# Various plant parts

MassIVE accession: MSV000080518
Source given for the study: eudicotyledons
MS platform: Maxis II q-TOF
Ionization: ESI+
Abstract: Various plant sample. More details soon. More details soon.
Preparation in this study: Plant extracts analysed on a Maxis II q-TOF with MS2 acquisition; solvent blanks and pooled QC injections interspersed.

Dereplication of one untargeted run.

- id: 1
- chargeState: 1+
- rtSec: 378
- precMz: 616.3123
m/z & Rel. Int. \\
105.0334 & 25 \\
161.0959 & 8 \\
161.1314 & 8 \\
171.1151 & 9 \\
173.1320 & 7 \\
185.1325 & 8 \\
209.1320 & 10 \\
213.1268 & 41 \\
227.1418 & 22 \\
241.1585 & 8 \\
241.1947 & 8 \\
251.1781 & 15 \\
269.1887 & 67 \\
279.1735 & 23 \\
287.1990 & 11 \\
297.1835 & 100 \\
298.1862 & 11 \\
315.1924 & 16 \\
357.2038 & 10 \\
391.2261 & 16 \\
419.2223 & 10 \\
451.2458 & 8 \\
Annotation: Ion C33H46NO10+, likely [M+NH4]+ of C33H42O10; structure open.
Peak formulas, by exact mass: m/z 105.0334 C7H5O+; m/z 161.0959 C11H13O+; m/z 161.1314 C12H17+; m/z 171.1151 C13H15+; m/z 173.1320 C13H17+; m/z 185.1325 C14H17+; m/z 209.1320 C16H17+; m/z 213.1268 C15H17O+; m/z 227.1418 C16H19O+; m/z 241.1585 C17H21O+; m/z 241.1947 C18H25+; m/z 251.1781 C19H23+; m/z 269.1887 C19H25O+; m/z 279.1735 C20H23O+; m/z 287.1990 C19H27O2+; m/z 297.1835 C20H25O2+; m/z 315.1924 C20H27O3+; m/z 357.2038 C22H29O4+; m/z 391.2261 C26H31O3+; m/z 451.2458 C28H35O5+

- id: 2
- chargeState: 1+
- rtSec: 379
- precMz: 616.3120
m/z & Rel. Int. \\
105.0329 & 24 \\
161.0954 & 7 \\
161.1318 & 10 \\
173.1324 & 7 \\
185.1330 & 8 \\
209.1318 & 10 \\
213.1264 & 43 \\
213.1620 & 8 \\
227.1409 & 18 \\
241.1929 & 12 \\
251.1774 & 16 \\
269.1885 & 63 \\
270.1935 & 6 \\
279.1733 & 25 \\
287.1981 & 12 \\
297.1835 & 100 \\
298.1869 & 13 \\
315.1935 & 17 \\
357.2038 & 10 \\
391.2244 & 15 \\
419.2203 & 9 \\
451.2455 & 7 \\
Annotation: Ion C33H46NO10+, likely [M+NH4]+ of C33H42O10; structure open.
Peak formulas, by exact mass: m/z 105.0329 C7H5O+; m/z 161.0954 C11H13O+; m/z 161.1318 C12H17+; m/z 173.1324 C13H17+; m/z 185.1330 C14H17+; m/z 209.1318 C16H17+; m/z 213.1264 C15H17O+; m/z 213.1620 C16H21+; m/z 227.1409 C16H19O+; m/z 241.1929 C18H25+; m/z 251.1774 C19H23+; m/z 269.1885 C19H25O+; m/z 279.1733 C20H23O+; m/z 287.1981 C19H27O2+; m/z 297.1835 C20H25O2+; m/z 315.1935 C20H27O3+; m/z 357.2038 C22H29O4+; m/z 391.2244 C26H31O3+; m/z 419.2203 C27H31O4+; m/z 451.2455 C28H35O5+

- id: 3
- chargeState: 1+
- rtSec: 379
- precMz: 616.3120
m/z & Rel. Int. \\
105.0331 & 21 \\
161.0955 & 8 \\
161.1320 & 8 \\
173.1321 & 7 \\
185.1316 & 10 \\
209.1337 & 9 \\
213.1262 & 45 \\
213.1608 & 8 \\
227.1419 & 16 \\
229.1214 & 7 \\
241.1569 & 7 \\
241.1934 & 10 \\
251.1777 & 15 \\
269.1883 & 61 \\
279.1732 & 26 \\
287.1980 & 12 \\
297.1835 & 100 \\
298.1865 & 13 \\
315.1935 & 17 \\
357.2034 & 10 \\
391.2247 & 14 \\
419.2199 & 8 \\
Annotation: Ion C33H46NO10+, likely [M+NH4]+ of C33H42O10; structure open.
Peak formulas, by exact mass: m/z 105.0331 C7H5O+; m/z 161.0955 C11H13O+; m/z 161.1320 C12H17+; m/z 173.1321 C13H17+; m/z 185.1316 C14H17+; m/z 213.1262 C15H17O+; m/z 227.1419 C16H19O+; m/z 229.1214 C15H17O2+; m/z 241.1569 C17H21O+; m/z 241.1934 C18H25+; m/z 251.1777 C19H23+; m/z 269.1883 C19H25O+; m/z 279.1732 C20H23O+; m/z 287.1980 C19H27O2+; m/z 297.1835 C20H25O2+; m/z 315.1935 C20H27O3+; m/z 357.2034 C22H29O4+; m/z 391.2247 C26H31O3+; m/z 419.2199 C27H31O4+

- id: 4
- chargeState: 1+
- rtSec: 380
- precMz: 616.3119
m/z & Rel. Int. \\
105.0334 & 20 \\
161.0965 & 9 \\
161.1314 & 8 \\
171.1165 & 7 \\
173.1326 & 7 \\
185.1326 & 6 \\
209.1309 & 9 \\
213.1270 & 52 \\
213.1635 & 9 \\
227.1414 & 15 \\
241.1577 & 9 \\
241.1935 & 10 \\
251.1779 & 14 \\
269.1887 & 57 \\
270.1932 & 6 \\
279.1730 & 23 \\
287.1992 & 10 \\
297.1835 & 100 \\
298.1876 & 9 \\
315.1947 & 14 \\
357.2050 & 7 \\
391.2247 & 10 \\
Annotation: Ion C33H46NO10+, likely [M+NH4]+ of C33H42O10; structure open.
Peak formulas, by exact mass: m/z 105.0334 C7H5O+; m/z 161.0965 C11H13O+; m/z 161.1314 C12H17+; m/z 171.1165 C13H15+; m/z 173.1326 C13H17+; m/z 185.1326 C14H17+; m/z 209.1309 C16H17+; m/z 213.1270 C15H17O+; m/z 213.1635 C16H21+; m/z 227.1414 C16H19O+; m/z 241.1577 C17H21O+; m/z 241.1935 C18H25+; m/z 251.1779 C19H23+; m/z 269.1887 C19H25O+; m/z 279.1730 C20H23O+; m/z 287.1992 C19H27O2+; m/z 297.1835 C20H25O2+; m/z 315.1947 C20H27O3+; m/z 357.2050 C22H29O4+; m/z 391.2247 C26H31O3+

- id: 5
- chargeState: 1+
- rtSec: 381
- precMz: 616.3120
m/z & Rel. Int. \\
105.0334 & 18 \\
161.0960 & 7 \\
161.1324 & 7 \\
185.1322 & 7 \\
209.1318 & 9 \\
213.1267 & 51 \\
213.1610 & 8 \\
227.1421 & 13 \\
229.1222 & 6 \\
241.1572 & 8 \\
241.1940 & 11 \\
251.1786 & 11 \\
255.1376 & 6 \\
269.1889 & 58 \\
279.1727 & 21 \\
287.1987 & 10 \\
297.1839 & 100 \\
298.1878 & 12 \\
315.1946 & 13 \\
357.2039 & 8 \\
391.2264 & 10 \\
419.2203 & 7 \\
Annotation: Ion C33H46NO10+, likely [M+NH4]+ of C33H42O10; structure open.
Peak formulas, by exact mass: m/z 105.0334 C7H5O+; m/z 161.0960 C11H13O+; m/z 161.1324 C12H17+; m/z 185.1322 C14H17+; m/z 209.1318 C16H17+; m/z 213.1267 C15H17O+; m/z 227.1421 C16H19O+; m/z 229.1222 C15H17O2+; m/z 241.1572 C17H21O+; m/z 241.1940 C18H25+; m/z 251.1786 C19H23+; m/z 255.1376 C17H19O2+; m/z 269.1889 C19H25O+; m/z 279.1727 C20H23O+; m/z 287.1987 C19H27O2+; m/z 297.1839 C20H25O2+; m/z 315.1946 C20H27O3+; m/z 357.2039 C22H29O4+; m/z 391.2264 C26H31O3+; m/z 419.2203 C27H31O4+

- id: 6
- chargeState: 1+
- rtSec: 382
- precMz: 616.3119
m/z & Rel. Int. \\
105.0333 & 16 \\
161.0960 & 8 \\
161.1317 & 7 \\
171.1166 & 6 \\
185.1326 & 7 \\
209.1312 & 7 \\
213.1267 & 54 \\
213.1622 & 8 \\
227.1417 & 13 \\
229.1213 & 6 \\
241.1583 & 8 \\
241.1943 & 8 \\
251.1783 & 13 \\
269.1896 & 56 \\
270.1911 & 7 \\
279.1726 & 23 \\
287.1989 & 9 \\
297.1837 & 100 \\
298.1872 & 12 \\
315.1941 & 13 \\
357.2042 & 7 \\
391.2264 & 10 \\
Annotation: Ion C33H46NO10+, likely [M+NH4]+ of C33H42O10; structure open.
Peak formulas, by exact mass: m/z 105.0333 C7H5O+; m/z 161.0960 C11H13O+; m/z 161.1317 C12H17+; m/z 171.1166 C13H15+; m/z 185.1326 C14H17+; m/z 209.1312 C16H17+; m/z 213.1267 C15H17O+; m/z 213.1622 C16H21+; m/z 227.1417 C16H19O+; m/z 229.1213 C15H17O2+; m/z 241.1583 C17H21O+; m/z 241.1943 C18H25+; m/z 251.1783 C19H23+; m/z 269.1896 C19H25O+; m/z 279.1726 C20H23O+; m/z 287.1989 C19H27O2+; m/z 297.1837 C20H25O2+; m/z 315.1941 C20H27O3+; m/z 357.2042 C22H29O4+; m/z 391.2264 C26H31O3+

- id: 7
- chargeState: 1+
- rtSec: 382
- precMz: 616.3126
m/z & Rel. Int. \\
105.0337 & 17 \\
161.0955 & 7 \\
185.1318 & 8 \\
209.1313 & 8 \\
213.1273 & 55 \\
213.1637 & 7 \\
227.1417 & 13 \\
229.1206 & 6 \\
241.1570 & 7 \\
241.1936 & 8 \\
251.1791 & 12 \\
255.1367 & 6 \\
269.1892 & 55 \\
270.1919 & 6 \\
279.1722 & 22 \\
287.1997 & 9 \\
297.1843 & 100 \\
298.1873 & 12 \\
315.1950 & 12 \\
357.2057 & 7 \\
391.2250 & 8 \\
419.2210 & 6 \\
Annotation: Ion C33H46NO10+, likely [M+NH4]+ of C33H42O10; structure open.
Peak formulas, by exact mass: m/z 105.0337 C7H5O+; m/z 161.0955 C11H13O+; m/z 185.1318 C14H17+; m/z 209.1313 C16H17+; m/z 213.1273 C15H17O+; m/z 213.1637 C16H21+; m/z 227.1417 C16H19O+; m/z 229.1206 C15H17O2+; m/z 241.1570 C17H21O+; m/z 241.1936 C18H25+; m/z 251.1791 C19H23+; m/z 255.1367 C17H19O2+; m/z 269.1892 C19H25O+; m/z 279.1722 C20H23O+; m/z 287.1997 C19H27O2+; m/z 297.1843 C20H25O2+; m/z 315.1950 C20H27O3+; m/z 357.2057 C22H29O4+; m/z 391.2250 C26H31O3+; m/z 419.2210 C27H31O4+

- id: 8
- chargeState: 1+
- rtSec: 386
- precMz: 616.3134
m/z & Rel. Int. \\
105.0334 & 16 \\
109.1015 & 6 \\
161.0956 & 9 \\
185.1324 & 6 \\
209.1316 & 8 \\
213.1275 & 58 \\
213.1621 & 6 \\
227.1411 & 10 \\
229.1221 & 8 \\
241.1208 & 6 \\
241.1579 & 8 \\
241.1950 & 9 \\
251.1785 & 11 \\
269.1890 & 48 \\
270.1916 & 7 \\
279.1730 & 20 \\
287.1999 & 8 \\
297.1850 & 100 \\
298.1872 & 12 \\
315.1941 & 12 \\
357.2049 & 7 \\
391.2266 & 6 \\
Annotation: Ion C33H46NO10+, likely [M+NH4]+ of C33H42O10; structure open.
Peak formulas, by exact mass: m/z 105.0334 C7H5O+; m/z 109.1015 C8H13+; m/z 161.0956 C11H13O+; m/z 185.1324 C14H17+; m/z 209.1316 C16H17+; m/z 213.1275 C15H17O+; m/z 213.1621 C16H21+; m/z 227.1411 C16H19O+; m/z 229.1221 C15H17O2+; m/z 241.1208 C16H17O2+; m/z 241.1579 C17H21O+; m/z 241.1950 C18H25+; m/z 251.1785 C19H23+; m/z 269.1890 C19H25O+; m/z 279.1730 C20H23O+; m/z 287.1999 C19H27O2+; m/z 297.1850 C20H25O2+; m/z 315.1941 C20H27O3+; m/z 357.2049 C22H29O4+; m/z 391.2266 C26H31O3+

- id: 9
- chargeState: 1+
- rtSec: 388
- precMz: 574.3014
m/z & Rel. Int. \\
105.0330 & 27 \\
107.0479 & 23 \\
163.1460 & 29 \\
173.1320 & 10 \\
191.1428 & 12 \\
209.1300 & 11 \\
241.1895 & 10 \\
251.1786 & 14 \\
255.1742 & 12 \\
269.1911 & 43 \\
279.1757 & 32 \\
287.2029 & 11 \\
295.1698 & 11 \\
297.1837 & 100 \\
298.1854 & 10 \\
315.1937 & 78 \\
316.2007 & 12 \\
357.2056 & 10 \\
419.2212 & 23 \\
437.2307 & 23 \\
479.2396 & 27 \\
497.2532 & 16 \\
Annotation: Ion C31H44NO9+, likely [M+NH4]+ of C31H40O9; structure open.
Peak formulas, by exact mass: m/z 105.0330 C7H5O+; m/z 107.0479 C7H7O+; m/z 173.1320 C13H17+; m/z 191.1428 C13H19O+; m/z 251.1786 C19H23+; m/z 255.1742 C18H23O+; m/z 295.1698 C20H23O2+; m/z 297.1837 C20H25O2+; m/z 315.1937 C20H27O3+; m/z 316.2007 C20H28O3+•; m/z 357.2056 C22H29O4+; m/z 437.2307 C27H33O5+; m/z 479.2396 C29H35O6+ (loss of C2H9NO3); m/z 497.2532 C29H37O7+ (loss of C2H7NO2)

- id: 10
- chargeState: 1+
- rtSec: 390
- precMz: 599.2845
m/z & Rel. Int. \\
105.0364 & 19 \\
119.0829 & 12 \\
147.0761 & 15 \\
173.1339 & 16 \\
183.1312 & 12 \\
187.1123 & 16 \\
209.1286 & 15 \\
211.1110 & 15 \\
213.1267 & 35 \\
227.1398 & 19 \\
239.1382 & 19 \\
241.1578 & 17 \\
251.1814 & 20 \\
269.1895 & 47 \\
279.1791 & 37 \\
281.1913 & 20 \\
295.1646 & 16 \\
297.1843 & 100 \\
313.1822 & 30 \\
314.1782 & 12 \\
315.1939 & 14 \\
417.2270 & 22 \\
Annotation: Ion formula C33H43O10+; adduct and structure open.
Peak formulas, by exact mass: m/z 187.1123 C13H15O+; m/z 211.1110 C15H15O+; m/z 213.1267 C15H17O+; m/z 241.1578 C17H21O+; m/z 269.1895 C19H25O+; m/z 279.1791 C13H27O6+; m/z 297.1843 C20H25O2+; m/z 315.1939 C20H27O3+; m/z 417.2270 C24H33O6+
Possible structures for C33H42O10 [M+H]+ (probability): CC(=O)OC1CC(OC(C)=O)C(C)(C)C(O)C=C(C)C(=O)C2(OC(C)=O)CC(C)C(OC(=O)c3ccccc3)C2C=C1C, p=0.10; other, p=0.90

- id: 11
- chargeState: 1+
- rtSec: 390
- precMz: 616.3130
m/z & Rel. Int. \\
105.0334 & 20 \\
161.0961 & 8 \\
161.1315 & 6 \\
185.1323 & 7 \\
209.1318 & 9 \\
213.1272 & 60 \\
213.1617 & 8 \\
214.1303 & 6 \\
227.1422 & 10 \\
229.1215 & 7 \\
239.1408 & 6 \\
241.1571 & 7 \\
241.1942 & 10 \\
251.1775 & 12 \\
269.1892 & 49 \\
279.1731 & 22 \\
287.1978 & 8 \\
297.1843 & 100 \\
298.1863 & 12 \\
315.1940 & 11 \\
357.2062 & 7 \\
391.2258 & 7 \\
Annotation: Ion C33H46NO10+, likely [M+NH4]+ of C33H42O10; structure open.
Peak formulas, by exact mass: m/z 105.0334 C7H5O+; m/z 161.0961 C11H13O+; m/z 161.1315 C12H17+; m/z 185.1323 C14H17+; m/z 209.1318 C16H17+; m/z 213.1272 C15H17O+; m/z 213.1617 C16H21+; m/z 227.1422 C16H19O+; m/z 229.1215 C15H17O2+; m/z 239.1408 C17H19O+; m/z 241.1571 C17H21O+; m/z 241.1942 C18H25+; m/z 251.1775 C19H23+; m/z 269.1892 C19H25O+; m/z 279.1731 C20H23O+; m/z 287.1978 C19H27O2+; m/z 297.1843 C20H25O2+; m/z 315.1940 C20H27O3+; m/z 357.2062 C22H29O4+; m/z 391.2258 C26H31O3+

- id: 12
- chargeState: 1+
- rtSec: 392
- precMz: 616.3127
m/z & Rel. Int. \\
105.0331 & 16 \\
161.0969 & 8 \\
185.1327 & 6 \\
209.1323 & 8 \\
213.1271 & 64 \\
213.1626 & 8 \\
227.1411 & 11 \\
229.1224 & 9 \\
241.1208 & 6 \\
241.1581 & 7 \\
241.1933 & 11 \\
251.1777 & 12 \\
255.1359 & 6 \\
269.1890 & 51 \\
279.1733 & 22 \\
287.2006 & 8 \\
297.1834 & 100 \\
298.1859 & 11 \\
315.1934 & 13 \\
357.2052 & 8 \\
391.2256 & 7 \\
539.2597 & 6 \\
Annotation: Ion C33H46NO10+, likely [M+NH4]+ of C33H42O10; structure open.
Peak formulas, by exact mass: m/z 105.0331 C7H5O+; m/z 185.1327 C14H17+; m/z 209.1323 C16H17+; m/z 213.1271 C15H17O+; m/z 213.1626 C16H21+; m/z 227.1411 C16H19O+; m/z 229.1224 C15H17O2+; m/z 241.1208 C16H17O2+; m/z 241.1581 C17H21O+; m/z 241.1933 C18H25+; m/z 251.1777 C19H23+; m/z 255.1359 C17H19O2+; m/z 269.1890 C19H25O+; m/z 279.1733 C20H23O+; m/z 287.2006 C19H27O2+; m/z 297.1834 C20H25O2+; m/z 315.1934 C20H27O3+; m/z 357.2052 C22H29O4+; m/z 391.2256 C26H31O3+; m/z 539.2597 C31H39O8+ (loss of C2H7NO2)

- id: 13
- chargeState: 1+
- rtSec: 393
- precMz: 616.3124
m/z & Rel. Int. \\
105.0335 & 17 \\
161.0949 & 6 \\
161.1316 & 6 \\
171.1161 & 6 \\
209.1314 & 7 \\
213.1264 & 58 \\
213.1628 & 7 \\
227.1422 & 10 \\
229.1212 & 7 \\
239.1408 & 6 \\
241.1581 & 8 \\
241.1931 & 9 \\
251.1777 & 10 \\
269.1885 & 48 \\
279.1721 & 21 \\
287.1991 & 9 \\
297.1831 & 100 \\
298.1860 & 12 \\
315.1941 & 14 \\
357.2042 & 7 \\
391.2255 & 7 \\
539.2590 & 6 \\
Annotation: Ion C33H46NO10+, likely [M+NH4]+ of C33H42O10; structure open.
Peak formulas, by exact mass: m/z 105.0335 C7H5O+; m/z 161.0949 C11H13O+; m/z 161.1316 C12H17+; m/z 171.1161 C13H15+; m/z 209.1314 C16H17+; m/z 213.1264 C15H17O+; m/z 213.1628 C16H21+; m/z 227.1422 C16H19O+; m/z 229.1212 C15H17O2+; m/z 239.1408 C17H19O+; m/z 241.1581 C17H21O+; m/z 241.1931 C18H25+; m/z 251.1777 C19H23+; m/z 269.1885 C19H25O+; m/z 279.1721 C20H23O+; m/z 287.1991 C19H27O2+; m/z 297.1831 C20H25O2+; m/z 315.1941 C20H27O3+; m/z 357.2042 C22H29O4+; m/z 391.2255 C26H31O3+; m/z 539.2590 C31H39O8+ (loss of C2H7NO2)

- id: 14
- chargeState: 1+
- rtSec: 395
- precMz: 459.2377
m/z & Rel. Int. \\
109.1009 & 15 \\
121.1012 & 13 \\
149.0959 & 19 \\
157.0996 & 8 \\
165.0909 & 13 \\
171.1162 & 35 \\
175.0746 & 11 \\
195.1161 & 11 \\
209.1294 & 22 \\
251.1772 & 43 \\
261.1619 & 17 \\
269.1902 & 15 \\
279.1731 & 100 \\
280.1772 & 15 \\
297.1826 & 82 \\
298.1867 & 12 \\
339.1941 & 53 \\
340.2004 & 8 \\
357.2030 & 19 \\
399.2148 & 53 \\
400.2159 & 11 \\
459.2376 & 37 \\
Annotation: Ion formula C26H35O7+; adduct and structure open.
Peak formulas, by exact mass: m/z 109.1009 C8H13+; m/z 149.0959 C10H13O+; m/z 157.0996 C12H13+; m/z 165.0909 C10H13O2+; m/z 171.1162 C13H15+; m/z 175.0746 C11H11O2+; m/z 195.1161 C15H15+; m/z 251.1772 C19H23+; m/z 261.1619 C20H21+; m/z 269.1902 C19H25O+; m/z 279.1731 C20H23O+; m/z 297.1826 C20H25O2+; m/z 339.1941 C22H27O3+; m/z 357.2030 C22H29O4+; m/z 399.2148 C24H31O5+ (loss of C2H4O2); m/z 459.2376 C26H35O7+ precursor

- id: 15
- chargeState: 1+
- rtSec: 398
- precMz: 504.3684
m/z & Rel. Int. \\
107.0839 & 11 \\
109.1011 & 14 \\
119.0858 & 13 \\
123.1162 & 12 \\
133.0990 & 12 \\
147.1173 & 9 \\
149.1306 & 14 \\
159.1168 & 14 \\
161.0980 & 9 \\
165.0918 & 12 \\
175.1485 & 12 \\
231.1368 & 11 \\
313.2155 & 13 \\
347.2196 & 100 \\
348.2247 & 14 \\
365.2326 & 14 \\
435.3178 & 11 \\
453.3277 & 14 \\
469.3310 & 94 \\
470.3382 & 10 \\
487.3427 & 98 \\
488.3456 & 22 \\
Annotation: Ion C30H50NO5+, likely [M+NH4]+ of C30H46O5; structure open.
Peak formulas, by exact mass: m/z 109.1011 C8H13+; m/z 119.0858 C9H11+; m/z 123.1162 C9H15+; m/z 147.1173 C11H15+; m/z 159.1168 C12H15+; m/z 175.1485 C13H19+; m/z 231.1368 C15H19O2+; m/z 313.2155 C21H29O2+; m/z 347.2196 C21H31O4+; m/z 365.2326 C21H33O5+; m/z 469.3310 C30H45O4+ (loss of H2O + NH3); m/z 470.3382 C30H46O4+•; m/z 487.3427 C30H47O5+ (loss of NH3)

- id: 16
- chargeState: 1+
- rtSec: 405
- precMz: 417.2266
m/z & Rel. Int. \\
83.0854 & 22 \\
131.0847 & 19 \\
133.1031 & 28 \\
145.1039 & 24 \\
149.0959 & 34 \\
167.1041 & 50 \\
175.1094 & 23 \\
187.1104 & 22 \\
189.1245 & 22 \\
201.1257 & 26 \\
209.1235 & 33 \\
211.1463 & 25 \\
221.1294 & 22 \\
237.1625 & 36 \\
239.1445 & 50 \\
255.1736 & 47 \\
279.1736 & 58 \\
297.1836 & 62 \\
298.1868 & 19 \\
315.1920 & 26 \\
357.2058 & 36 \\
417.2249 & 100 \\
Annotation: Ion formula C24H33O6+; adduct and structure open.
Peak formulas, by exact mass: m/z 83.0854 C6H11+; m/z 131.0847 C10H11+; m/z 149.0959 C10H13O+; m/z 187.1104 C13H15O+; m/z 201.1257 C14H17O+; m/z 211.1463 C16H19+; m/z 237.1625 C18H21+; m/z 255.1736 C18H23O+; m/z 279.1736 C20H23O+; m/z 297.1836 C20H25O2+; m/z 357.2058 C22H29O4+ (loss of C2H4O2); m/z 417.2249 C24H33O6+ precursor

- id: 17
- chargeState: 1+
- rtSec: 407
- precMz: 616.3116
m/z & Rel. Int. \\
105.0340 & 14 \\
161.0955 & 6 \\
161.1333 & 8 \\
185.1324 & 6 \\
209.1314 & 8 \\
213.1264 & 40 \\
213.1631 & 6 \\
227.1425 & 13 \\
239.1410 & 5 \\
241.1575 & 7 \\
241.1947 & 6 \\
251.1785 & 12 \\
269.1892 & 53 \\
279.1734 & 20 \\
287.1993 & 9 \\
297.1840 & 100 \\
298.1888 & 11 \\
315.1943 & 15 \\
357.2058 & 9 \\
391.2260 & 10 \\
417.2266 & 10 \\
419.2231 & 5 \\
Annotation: Ion C33H46NO10+, likely [M+NH4]+ of C33H42O10; structure open.
Peak formulas, by exact mass: m/z 105.0340 C7H5O+; m/z 161.0955 C11H13O+; m/z 185.1324 C14H17+; m/z 209.1314 C16H17+; m/z 213.1264 C15H17O+; m/z 213.1631 C16H21+; m/z 227.1425 C16H19O+; m/z 239.1410 C17H19O+; m/z 241.1575 C17H21O+; m/z 241.1947 C18H25+; m/z 251.1785 C19H23+; m/z 269.1892 C19H25O+; m/z 279.1734 C20H23O+; m/z 287.1993 C19H27O2+; m/z 297.1840 C20H25O2+; m/z 315.1943 C20H27O3+; m/z 357.2058 C22H29O4+; m/z 391.2260 C26H31O3+; m/z 417.2266 C24H33O6+

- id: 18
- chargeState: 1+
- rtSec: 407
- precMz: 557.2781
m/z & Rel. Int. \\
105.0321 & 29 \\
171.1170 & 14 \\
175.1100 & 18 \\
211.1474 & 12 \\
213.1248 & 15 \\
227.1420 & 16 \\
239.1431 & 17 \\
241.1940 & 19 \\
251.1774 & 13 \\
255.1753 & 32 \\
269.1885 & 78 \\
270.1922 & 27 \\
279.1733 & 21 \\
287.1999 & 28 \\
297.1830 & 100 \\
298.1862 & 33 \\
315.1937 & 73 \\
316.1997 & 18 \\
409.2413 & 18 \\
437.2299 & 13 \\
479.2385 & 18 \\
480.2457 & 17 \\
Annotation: Ion C31H41O9+, likely [M+H]+ of C31H40O9; structure open.
Peak formulas, by exact mass: m/z 105.0321 C7H5O+; m/z 171.1170 C13H15+; m/z 175.1100 C12H15O+; m/z 211.1474 C16H19+; m/z 227.1420 C16H19O+; m/z 239.1431 C17H19O+; m/z 241.1940 C18H25+; m/z 251.1774 C19H23+; m/z 269.1885 C19H25O+; m/z 279.1733 C20H23O+; m/z 287.1999 C19H27O2+; m/z 297.1830 C20H25O2+; m/z 315.1937 C20H27O3+; m/z 437.2299 C27H33O5+; m/z 479.2385 C29H35O6+ (loss of C2H6O3)

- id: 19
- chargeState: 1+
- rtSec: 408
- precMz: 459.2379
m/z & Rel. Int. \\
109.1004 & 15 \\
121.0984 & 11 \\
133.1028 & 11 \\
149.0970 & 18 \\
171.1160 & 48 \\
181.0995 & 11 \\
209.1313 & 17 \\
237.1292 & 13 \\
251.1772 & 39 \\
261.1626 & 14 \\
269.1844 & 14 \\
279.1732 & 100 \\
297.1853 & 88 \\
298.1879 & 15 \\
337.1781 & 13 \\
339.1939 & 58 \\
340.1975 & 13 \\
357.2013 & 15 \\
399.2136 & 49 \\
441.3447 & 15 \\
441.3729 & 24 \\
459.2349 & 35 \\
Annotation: Ion formula C26H35O7+; adduct and structure open.
Peak formulas, by exact mass: m/z 109.1004 C8H13+; m/z 171.1160 C13H15+; m/z 181.0995 C14H13+; m/z 209.1313 C16H17+; m/z 251.1772 C19H23+; m/z 261.1626 C20H21+; m/z 279.1732 C20H23O+; m/z 297.1853 C20H25O2+; m/z 337.1781 C22H25O3+; m/z 339.1939 C22H27O3+; m/z 399.2136 C24H31O5+ (loss of C2H4O2); m/z 459.2349 C26H35O7+ precursor

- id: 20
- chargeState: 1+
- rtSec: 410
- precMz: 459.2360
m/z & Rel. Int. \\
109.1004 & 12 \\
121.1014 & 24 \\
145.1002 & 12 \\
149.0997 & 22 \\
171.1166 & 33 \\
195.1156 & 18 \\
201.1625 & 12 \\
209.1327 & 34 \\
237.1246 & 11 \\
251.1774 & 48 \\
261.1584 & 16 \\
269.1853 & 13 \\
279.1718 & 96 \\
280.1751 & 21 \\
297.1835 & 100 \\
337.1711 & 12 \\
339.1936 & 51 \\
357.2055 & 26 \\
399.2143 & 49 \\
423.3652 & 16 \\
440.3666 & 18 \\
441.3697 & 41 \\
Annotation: Ion formula C26H35O7+; adduct and structure open.
Peak formulas, by exact mass: m/z 109.1004 C8H13+; m/z 145.1002 C11H13+; m/z 171.1166 C13H15+; m/z 195.1156 C15H15+; m/z 201.1625 C15H21+; m/z 209.1327 C16H17+; m/z 251.1774 C19H23+; m/z 279.1718 C20H23O+; m/z 297.1835 C20H25O2+; m/z 339.1936 C22H27O3+; m/z 357.2055 C22H29O4+; m/z 399.2143 C24H31O5+ (loss of C2H4O2)

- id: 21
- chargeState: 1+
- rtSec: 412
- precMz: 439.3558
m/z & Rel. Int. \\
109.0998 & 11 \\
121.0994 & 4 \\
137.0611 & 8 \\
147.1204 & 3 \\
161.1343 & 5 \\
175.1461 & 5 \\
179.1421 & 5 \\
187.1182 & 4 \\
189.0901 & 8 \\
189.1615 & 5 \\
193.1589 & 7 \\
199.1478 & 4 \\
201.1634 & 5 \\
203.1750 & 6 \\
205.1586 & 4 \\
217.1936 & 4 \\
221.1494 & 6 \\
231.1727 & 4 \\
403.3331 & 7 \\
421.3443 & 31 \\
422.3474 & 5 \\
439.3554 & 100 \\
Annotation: Ion formula C30H47O2+; adduct and structure open.
Peak formulas, by exact mass: m/z 109.0998 C8H13+; m/z 179.1421 C12H19O+; m/z 189.0901 C12H13O2+; m/z 193.1589 C13H21O+; m/z 199.1478 C15H19+; m/z 201.1634 C15H21+; m/z 205.1586 C14H21O+; m/z 217.1936 C16H25+; m/z 231.1727 C16H23O+; m/z 403.3331 C30H43+ (loss of 2 H2O); m/z 421.3443 C30H45O+ (loss of H2O); m/z 439.3554 C30H47O2+ precursor

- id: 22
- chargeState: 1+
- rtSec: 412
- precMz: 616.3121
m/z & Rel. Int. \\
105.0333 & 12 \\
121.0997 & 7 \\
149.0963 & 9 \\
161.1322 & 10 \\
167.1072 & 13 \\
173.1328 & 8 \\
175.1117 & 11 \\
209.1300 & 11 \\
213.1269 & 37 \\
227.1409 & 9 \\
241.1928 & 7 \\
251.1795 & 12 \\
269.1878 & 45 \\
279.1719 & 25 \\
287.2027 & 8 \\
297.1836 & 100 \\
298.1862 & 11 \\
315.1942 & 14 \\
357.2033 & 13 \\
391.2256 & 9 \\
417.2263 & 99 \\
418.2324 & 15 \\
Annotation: Ion C33H46NO10+, likely [M+NH4]+ of C33H42O10; structure open.
Peak formulas, by exact mass: m/z 105.0333 C7H5O+; m/z 149.0963 C10H13O+; m/z 161.1322 C12H17+; m/z 173.1328 C13H17+; m/z 175.1117 C12H15O+; m/z 213.1269 C15H17O+; m/z 227.1409 C16H19O+; m/z 241.1928 C18H25+; m/z 251.1795 C19H23+; m/z 269.1878 C19H25O+; m/z 279.1719 C20H23O+; m/z 297.1836 C20H25O2+; m/z 315.1942 C20H27O3+; m/z 357.2033 C22H29O4+; m/z 391.2256 C26H31O3+; m/z 417.2263 C24H33O6+

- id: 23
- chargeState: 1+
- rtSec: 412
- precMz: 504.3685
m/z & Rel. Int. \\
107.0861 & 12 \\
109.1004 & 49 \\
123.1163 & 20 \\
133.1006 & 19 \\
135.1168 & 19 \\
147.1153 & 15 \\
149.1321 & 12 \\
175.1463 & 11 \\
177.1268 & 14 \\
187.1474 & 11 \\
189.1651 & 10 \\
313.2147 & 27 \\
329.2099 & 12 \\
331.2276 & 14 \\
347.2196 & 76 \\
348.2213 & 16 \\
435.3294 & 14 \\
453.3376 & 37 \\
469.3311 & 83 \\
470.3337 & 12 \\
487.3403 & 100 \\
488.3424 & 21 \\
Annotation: Ion C30H50NO5+, likely [M+NH4]+ of C30H46O5; structure open.
Peak formulas, by exact mass: m/z 107.0861 C8H11+; m/z 109.1004 C8H13+; m/z 123.1163 C9H15+; m/z 135.1168 C10H15+; m/z 147.1153 C11H15+; m/z 149.1321 C11H17+; m/z 177.1268 C12H17O+; m/z 187.1474 C14H19+; m/z 313.2147 C21H29O2+; m/z 329.2099 C21H29O3+; m/z 331.2276 C21H31O3+; m/z 347.2196 C21H31O4+; m/z 469.3311 C30H45O4+ (loss of H2O + NH3); m/z 487.3403 C30H47O5+ (loss of NH3)

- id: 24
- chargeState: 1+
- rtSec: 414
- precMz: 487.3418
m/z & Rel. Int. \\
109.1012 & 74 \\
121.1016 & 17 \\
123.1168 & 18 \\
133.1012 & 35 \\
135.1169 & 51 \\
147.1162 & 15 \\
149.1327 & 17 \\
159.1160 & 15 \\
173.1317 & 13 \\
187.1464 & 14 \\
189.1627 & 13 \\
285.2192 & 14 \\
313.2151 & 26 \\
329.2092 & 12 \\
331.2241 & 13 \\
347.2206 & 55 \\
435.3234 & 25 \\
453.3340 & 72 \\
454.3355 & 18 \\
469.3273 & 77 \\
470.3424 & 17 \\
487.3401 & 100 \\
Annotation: Ion formula C30H47O5+; adduct and structure open.
Peak formulas, by exact mass: m/z 109.1012 C8H13+; m/z 123.1168 C9H15+; m/z 135.1169 C10H15+; m/z 147.1162 C11H15+; m/z 149.1327 C11H17+; m/z 159.1160 C12H15+; m/z 173.1317 C13H17+; m/z 187.1464 C14H19+; m/z 189.1627 C14H21+; m/z 285.2192 C20H29O+; m/z 313.2151 C21H29O2+; m/z 329.2092 C21H29O3+; m/z 331.2241 C21H31O3+; m/z 347.2206 C21H31O4+; m/z 469.3273 C30H45O4+ (loss of H2O); m/z 487.3401 C30H47O5+ precursor

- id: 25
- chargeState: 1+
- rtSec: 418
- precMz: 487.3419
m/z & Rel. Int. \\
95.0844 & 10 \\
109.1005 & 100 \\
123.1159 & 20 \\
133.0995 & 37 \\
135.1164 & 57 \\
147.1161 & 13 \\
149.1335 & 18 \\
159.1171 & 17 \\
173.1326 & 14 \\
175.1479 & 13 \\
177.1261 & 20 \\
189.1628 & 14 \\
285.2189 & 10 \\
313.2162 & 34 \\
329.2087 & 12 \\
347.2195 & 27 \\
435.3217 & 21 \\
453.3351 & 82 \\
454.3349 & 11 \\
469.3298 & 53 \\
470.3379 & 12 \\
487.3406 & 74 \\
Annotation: Ion formula C30H47O5+; adduct and structure open.
Peak formulas, by exact mass: m/z 95.0844 C7H11+; m/z 109.1005 C8H13+; m/z 123.1159 C9H15+; m/z 135.1164 C10H15+; m/z 147.1161 C11H15+; m/z 159.1171 C12H15+; m/z 173.1326 C13H17+; m/z 175.1479 C13H19+; m/z 177.1261 C12H17O+; m/z 189.1628 C14H21+; m/z 285.2189 C20H29O+; m/z 313.2162 C21H29O2+; m/z 329.2087 C21H29O3+; m/z 347.2195 C21H31O4+; m/z 469.3298 C30H45O4+ (loss of H2O); m/z 470.3379 C30H46O4+•; m/z 487.3406 C30H47O5+ precursor
